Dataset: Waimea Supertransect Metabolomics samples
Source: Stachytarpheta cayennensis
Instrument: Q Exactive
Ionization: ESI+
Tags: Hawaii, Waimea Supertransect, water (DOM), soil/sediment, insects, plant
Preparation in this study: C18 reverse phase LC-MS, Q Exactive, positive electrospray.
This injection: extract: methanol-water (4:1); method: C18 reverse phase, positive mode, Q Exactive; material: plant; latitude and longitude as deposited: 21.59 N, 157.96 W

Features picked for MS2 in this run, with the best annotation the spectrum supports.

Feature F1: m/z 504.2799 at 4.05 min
(81.070, 13) = C6H9+
(85.029, 38) = C4H5O2+
(87.008, 15) = C3H3O3+
(95.086, 29) = C7H11+
(97.029, 22) = C5H5O2+
(105.019, 35) = C3H5O4+
(105.070, 11) = C8H9+
(107.086, 18) = C8H11+
(109.029, 14) = C6H5O2+
(109.101, 23) = C8H13+
(119.086, 17) = C9H11+
(127.039, 37) = C6H7O3+
(133.101, 13) = C10H13+
(145.050, 12) = C6H9O4+
(147.117, 30) = C11H15+
(161.132, 12) = C12H17+
(203.179, 100) = C15H23+
(221.190, 14) = C15H25O+
Best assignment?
C24H42NO10+; most likely C24H38O10 as [M+NH4]+. No structure assigned. Class: Prenol lipids.

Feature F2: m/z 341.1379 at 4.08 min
(179.086, 12) = C14H11+
(191.070, 10) = C11H11O3+
(192.093, 23) = C15H12+•
(193.101, 16) = C15H13+
(194.109, 14) = C15H14+•
(207.117, 48) = C16H15+
(220.088, 9)
(221.096, 13) = C16H13O+
(235.111, 55) = C17H15O+
(249.089, 9)
(253.121, 12)
(263.106, 59) = C18H15O2+ (loss of C2H6O3)
(265.122, 16) = C18H17O2+ (loss of C2H4O3)
(281.117, 36) = C18H17O3+ (loss of C2H4O2)
(291.101, 41) = C19H15O3+ (loss of CH6O2)
(295.133, 9) = C19H19O3+ (loss of CH2O2)
(309.112, 100) = C19H17O4+ (loss of CH4O)
(327.123, 25) = C19H19O5+ (loss of CH2)
Best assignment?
The ion is C20H21O5+.

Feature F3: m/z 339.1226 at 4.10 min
(119.086, 4)
(131.049, 8) = C9H7O+
(159.044, 51) = C10H7O2+
(177.054, 4) = C10H9O3+
(191.070, 100) = C11H11O3+
(279.102, 3)
(339.122, 29) = C20H19O5+ (precursor)
What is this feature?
The ion is C20H19O5+.

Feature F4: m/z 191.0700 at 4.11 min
(77.039, 2)
(79.055, 3)
(91.055, 3)
(95.050, 4)
(103.055, 9) = C8H7+ (loss of C3H4O3)
(119.086, 6) = C9H11+ (loss of C2O3)
(131.049, 28) = C9H7O+ (loss of C2H4O2)
(132.057, 3)
(135.080, 3) = C9H11O+ (loss of C2O2)
(149.060, 2) = C9H9O2+ (loss of C2H2O)
(159.044, 100) = C10H7O2+ (loss of CH4O)
(163.075, 2) = C10H11O2+ (loss of CO)
(177.054, 3) = C10H9O3+ (loss of CH2)
(191.070, 69) = C11H11O3+ (precursor)
Which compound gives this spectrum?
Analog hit: IsoFerulic acid | COc1ccc(C=CC(=O)O)cc1O | [M+H-H2O]+ | delta +14.0157 | +CH2. Ion formula C11H11O3+. The formula is firmer than the structure. Possibly an in-source product of F3.

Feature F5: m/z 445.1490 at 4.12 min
(119.086, 3)
(131.049, 6) = C9H7O+
(145.028, 3)
(149.060, 4)
(159.044, 39) = C10H7O2+
(177.055, 13) = C10H9O3+
(189.055, 5) = C11H9O3+
(191.070, 100) = C11H11O3+
(205.049, 22) = C11H9O4+
(237.075, 5) = C12H13O5+
(275.070, 3)
(303.065, 4)
(307.097, 3)
(335.091, 5) = C20H15O5+
(363.086, 10) = C21H15O6+ (loss of C2H10O3)
(367.117, 6) = C21H19O6+ (loss of C2H6O3)
(395.112, 8) = C22H19O7+ (loss of CH6O2)
(413.123, 9) = C22H21O8+ (loss of CH4O)
Which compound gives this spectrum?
Level 4: C23H24O9 | [M+H]+.

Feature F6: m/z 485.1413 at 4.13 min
(159.117, 9) = C12H15+
(185.021, 10) = C9H6NaO3+
(198.029, 11) = C10H7NaO3+•
(199.037, 37) = C10H8NaO3+
(201.164, 18) = C15H21+
(213.016, 60) = C10H6NaO4+
(214.024, 9)
(217.047, 27) = C10H10NaO4+
(227.031, 17) = C11H8NaO4+
(229.047, 13) = C11H10NaO4+
(231.063, 56) = C11H12NaO4+
(245.042, 100) = C11H10NaO5+
(389.062, 46)
(393.094, 17) = C20H18NaO7+ (loss of C3H8O3)
(421.089, 43)
(425.121, 11) = C21H22NaO8+ (loss of C2H4O2)
(435.105, 98)
(453.115, 67) = C22H22NaO9+ (loss of CH4O)
Identity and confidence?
C23H26NaO10+; most likely C23H26O10 as [M+Na]+. No structure assigned.

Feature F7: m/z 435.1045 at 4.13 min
(95.086, 6) = C7H11+
(107.086, 5) = C8H11+
(119.086, 6) = C9H11+
(121.101, 5) = C9H13+
(133.101, 7) = C10H13+
(145.101, 7) = C11H13+
(159.117, 8) = C12H15+
(175.148, 7)
(187.148, 13)
(199.036, 9) = C10H8NaO3+
(201.164, 10)
(213.163, 5)
(227.031, 19) = C11H8NaO4+
(231.063, 7) = C11H12NaO4+
(375.083, 37) = C20H16NaO6+ (loss of C2H4O2)
(389.320, 7)
(407.110, 46) = C21H20NaO7+ (loss of CO)
(435.105, 100) = C22H20NaO8+ (precursor)
Best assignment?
C22H20NaO8+; most likely C22H20O8 as [M+Na]+. No structure assigned.

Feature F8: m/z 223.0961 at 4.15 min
(91.055, 4) = C7H7+
(103.054, 14) = C8H7+
(107.049, 2)
(123.081, 7) = C8H11O+
(131.049, 80) = C9H7O+ (loss of C3H8O3)
(159.044, 45) = C10H7O2+ (loss of C2H8O2)
(163.075, 6) = C10H11O2+ (loss of C2H4O2)
(177.054, 100) = C10H9O3+ (loss of C2H6O)
(190.062, 8)
(191.034, 3)
(191.070, 59) = C11H11O3+ (loss of CH4O)
(223.096, 20) = C12H15O4+ (precursor)
What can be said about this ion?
The ion is C12H15O4+.

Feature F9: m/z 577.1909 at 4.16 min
(119.086, 3)
(131.049, 3)
(159.044, 29) = C10H7O2+
(175.039, 4) = C10H7O3+
(189.054, 28) = C11H9O3+
(190.062, 8)
(191.070, 100) = C11H11O3+
(207.065, 5) = C11H11O4+
(305.080, 2)
(365.101, 16) = C21H17O6+
(397.128, 38) = C22H21O7+
(559.179, 3)
What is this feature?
Ion formula probably C28H33O13+.

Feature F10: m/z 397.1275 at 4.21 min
(119.086, 4)
(131.049, 9) = C9H7O+
(159.044, 48) = C10H7O2+
(175.039, 5) = C10H7O3+
(189.054, 25) = C11H9O3+
(190.062, 15) = C11H10O3+•
(191.070, 100) = C11H11O3+
(365.101, 8) = C21H17O6+ (loss of CH4O)
(397.128, 3) = C22H21O7+ (precursor)
Best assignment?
The ion is C22H21O7+.

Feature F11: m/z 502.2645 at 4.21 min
(81.070, 6) = C6H9+
(93.070, 11) = C7H9+
(95.086, 11) = C7H11+
(105.070, 7) = C8H9+
(107.086, 11) = C8H11+
(109.101, 6) = C8H13+
(119.086, 9) = C9H11+
(121.101, 6) = C9H13+
(131.085, 6) = C10H11+
(133.101, 7) = C10H13+
(145.101, 20) = C11H13+
(147.117, 6) = C11H15+
(159.117, 38) = C12H15+
(161.132, 6) = C12H17+
(173.132, 16) = C13H17+
(191.179, 5) = C14H23+
(201.164, 40) = C15H21+
(219.174, 100) = C15H23O+
Which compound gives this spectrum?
C24H40NO10+; most likely C24H36O10 as [M+NH4]+. No structure assigned. Class: Prenol lipids.

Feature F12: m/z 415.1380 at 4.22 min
(119.086, 3)
(131.049, 7) = C9H7O+
(147.044, 2)
(159.044, 41) = C10H7O2+
(175.039, 4) = C10H7O3+
(189.054, 20) = C11H9O3+
(190.062, 9)
(191.070, 100) = C11H11O3+
(207.065, 4) = C11H11O4+
(305.080, 2)
(365.101, 15) = C21H17O6+ (loss of CH6O2)
(397.128, 20) = C22H21O7+ (loss of H2O)
(415.138, 4) = C22H23O8+ (precursor)
Which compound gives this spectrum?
The ion is C22H23O8+.

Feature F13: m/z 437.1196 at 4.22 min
(95.086, 4)
(109.102, 3)
(119.086, 5) = C9H11+
(121.101, 4)
(133.101, 3)
(187.148, 3)
(197.021, 27) = C10H6NaO3+
(198.028, 20) = C10H7NaO3+•
(199.036, 16) = C10H8NaO3+
(201.164, 4)
(203.180, 4)
(229.047, 100) = C11H10NaO4+
(231.062, 17) = C11H12NaO4+
(345.073, 3)
(373.068, 13)
(377.099, 9) = C20H18NaO6+ (loss of C2H4O2)
(405.094, 9) = C21H18NaO7+ (loss of CH4O)
(437.122, 8) = C22H22NaO8+ (precursor)
Which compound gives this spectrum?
C22H22NaO8+; most likely C22H22O8 as [M+Na]+. No structure assigned.

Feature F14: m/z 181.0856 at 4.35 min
(81.070, 6) = C6H9+
(91.055, 7) = C7H7+ (loss of C3H6O3)
(93.070, 11) = C7H9+ (loss of C3H4O3)
(95.050, 3)
(121.065, 81) = C8H9O+ (loss of C2H4O2)
(149.060, 100) = C9H9O2+ (loss of CH4O)
(167.070, 9) = C9H11O3+ (loss of CH2)
Identity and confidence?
The ion is C10H13O3+.

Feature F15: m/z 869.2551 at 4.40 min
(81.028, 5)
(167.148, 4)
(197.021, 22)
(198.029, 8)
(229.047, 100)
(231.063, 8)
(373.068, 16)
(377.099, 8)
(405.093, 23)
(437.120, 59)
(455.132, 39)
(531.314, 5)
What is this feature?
No confident match or formula.

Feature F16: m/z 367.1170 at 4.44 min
(131.049, 4)
(163.075, 8) = C10H11O2+
(189.054, 65) = C11H9O3+
(191.070, 10) = C11H11O3+
(203.034, 15) = C11H7O4+
(233.096, 4)
(261.090, 8) = C18H13O2+
(263.106, 7) = C18H15O2+
(264.078, 4)
(273.090, 7) = C19H13O2+ (loss of C2H6O4)
(279.101, 21) = C18H15O3+ (loss of C3H4O3)
(289.085, 12) = C19H13O3+ (loss of C2H6O3)
(292.073, 5)
(307.096, 33) = C19H15O4+ (loss of C2H4O2)
(317.081, 5) = C20H13O4+ (loss of CH6O2)
(335.091, 100) = C20H15O5+ (loss of CH4O)
(339.121, 4)
(367.117, 11) = C21H19O6+ (precursor)
Which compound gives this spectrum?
The ion is C21H19O6+.

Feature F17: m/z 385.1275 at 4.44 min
(135.044, 10) = C8H7O2+
(147.044, 9) = C9H7O2+
(159.044, 12) = C10H7O2+
(163.039, 14) = C9H7O3+
(189.055, 10) = C11H9O3+
(190.062, 9)
(191.070, 22) = C11H11O3+
(206.057, 29) = C11H10O4+•
(207.065, 15) = C11H11O4+
(265.086, 17) = C17H13O3+
(293.080, 100) = C18H13O4+ (loss of C3H8O3)
(297.112, 21) = C18H17O4+ (loss of C3H4O3)
(307.096, 26) = C19H15O4+ (loss of C2H6O3)
(321.075, 23) = C19H13O5+ (loss of C2H8O2)
(325.107, 31) = C19H17O5+ (loss of C2H4O2)
(335.091, 9) = C20H15O5+ (loss of CH6O2)
(353.101, 12) = C20H17O6+ (loss of CH4O)
(357.133, 15) = C20H21O6+ (loss of CO)
Best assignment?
The ion is C21H21O7+.

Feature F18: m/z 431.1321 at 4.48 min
(131.049, 9) = C9H7O+
(149.060, 9) = C9H9O2+
(159.044, 55) = C10H7O2+
(163.039, 33) = C9H7O3+
(177.055, 9) = C10H9O3+
(190.062, 10) = C11H10O3+•
(191.034, 75) = C10H7O4+
(191.070, 100) = C11H11O3+
(223.060, 48) = C11H11O5+
(265.086, 19) = C17H13O3+
(293.080, 30) = C18H13O4+
(321.074, 11)
(325.107, 11) = C19H17O5+
(353.101, 17)
(381.096, 11) = C21H17O7+ (loss of CH6O2)
(385.127, 15)
(413.122, 24) = C22H21O8+ (loss of H2O)
(431.132, 81) = C22H23O9+ (precursor)
What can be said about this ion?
The ion is C22H23O9+.

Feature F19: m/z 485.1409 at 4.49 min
(177.054, 7) = C10H9O3+
(199.035, 8)
(231.064, 16) = C11H12NaO4+
(237.075, 8) = C12H13O5+
(245.042, 31) = C11H10NaO5+
(245.078, 58) = C12H14NaO4+
(389.064, 4)
(421.090, 24)
(453.116, 31) = C22H22NaO9+ (loss of CH4O)
(467.127, 4)
(485.142, 100) = C23H26NaO10+ (precursor)
What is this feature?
C23H26NaO10+; most likely C23H26O10 as [M+Na]+. No structure assigned.

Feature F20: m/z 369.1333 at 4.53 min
(119.049, 4) = C8H7O+
(129.034, 4)
(159.044, 11) = C10H7O2+
(178.078, 3)
(189.054, 100) = C11H9O3+
(190.063, 4)
(191.070, 27) = C11H11O3+
(193.101, 8) = C15H13+
(221.096, 16) = C16H13O+
(249.091, 33) = C17H13O2+
(267.102, 4)
(277.085, 23) = C18H13O3+ (loss of C3H8O3)
(281.116, 27) = C18H17O3+ (loss of C3H4O3)
(305.080, 5)
(309.111, 24) = C19H17O4+ (loss of C2H4O2)
(337.107, 13) = C20H17O5+ (loss of CH4O)
(341.138, 16) = C20H21O5+ (loss of CO)
(369.132, 9) = C21H21O6+ (precursor)
Annotation?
The ion is C21H21O6+.
